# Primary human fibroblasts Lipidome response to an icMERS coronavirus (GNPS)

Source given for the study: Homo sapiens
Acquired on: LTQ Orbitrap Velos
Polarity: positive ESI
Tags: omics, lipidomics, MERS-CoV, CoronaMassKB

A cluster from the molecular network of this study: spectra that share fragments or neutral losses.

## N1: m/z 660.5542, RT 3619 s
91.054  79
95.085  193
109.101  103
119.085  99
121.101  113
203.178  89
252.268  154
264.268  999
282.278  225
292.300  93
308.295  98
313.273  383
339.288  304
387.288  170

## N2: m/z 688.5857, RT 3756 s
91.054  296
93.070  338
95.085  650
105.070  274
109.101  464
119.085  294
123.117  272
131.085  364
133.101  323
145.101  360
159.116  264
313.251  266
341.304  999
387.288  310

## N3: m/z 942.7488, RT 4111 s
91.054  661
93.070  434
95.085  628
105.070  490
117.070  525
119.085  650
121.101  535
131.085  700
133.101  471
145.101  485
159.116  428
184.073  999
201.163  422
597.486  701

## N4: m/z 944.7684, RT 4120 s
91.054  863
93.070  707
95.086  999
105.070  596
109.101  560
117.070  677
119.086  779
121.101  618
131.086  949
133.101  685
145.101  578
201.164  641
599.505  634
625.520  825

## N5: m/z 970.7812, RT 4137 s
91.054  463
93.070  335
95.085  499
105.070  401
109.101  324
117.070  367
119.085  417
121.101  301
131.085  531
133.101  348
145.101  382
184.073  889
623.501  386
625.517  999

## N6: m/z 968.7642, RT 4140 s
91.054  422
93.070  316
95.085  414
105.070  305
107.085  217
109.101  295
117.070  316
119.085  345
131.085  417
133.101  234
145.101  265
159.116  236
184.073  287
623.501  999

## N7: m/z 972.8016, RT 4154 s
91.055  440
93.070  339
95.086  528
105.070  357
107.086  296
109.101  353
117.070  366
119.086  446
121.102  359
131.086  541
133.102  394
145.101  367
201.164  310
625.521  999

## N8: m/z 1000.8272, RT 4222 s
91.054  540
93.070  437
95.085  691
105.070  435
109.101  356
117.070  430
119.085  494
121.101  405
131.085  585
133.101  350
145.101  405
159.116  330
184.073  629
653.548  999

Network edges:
N5 vs N6: delta m/z 2.017, +H2
N7 vs N5: delta m/z 2.020, +H2
N5 vs N3: delta m/z 28.032, +C2H4
N5 vs N4: delta m/z 26.013, +C2H2
N8 vs N7: delta m/z 28.026, +C2H4
N7 vs N2: delta m/z 284.216, +C20H28O
N7 vs N1: delta m/z 312.247, +C22H32O

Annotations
N6: triacylglycerol; TG 60:12; C63H98O6; [M+NH4]+.
N5: Lipid: TG 60:11 (C63H100O6, [M+NH4]+).
N7: triacylglycerol; TG 60:10; C63H102O6; [M+NH4]+.
N3: C61H96O6, seen as [M+NH4]+: TG 58:11.
N4: triacylglycerol; TG 58:10; C61H98O6; [M+NH4]+.
N8: Level 3: TG 62:10 | C65H106O6 | [M+NH4]+.
N2: Ion C43H78NO5+, likely [M+NH4]+ of C43H74O5; structure open. Estimated probability 0.98.
N1: The ion is C41H74NO5+.
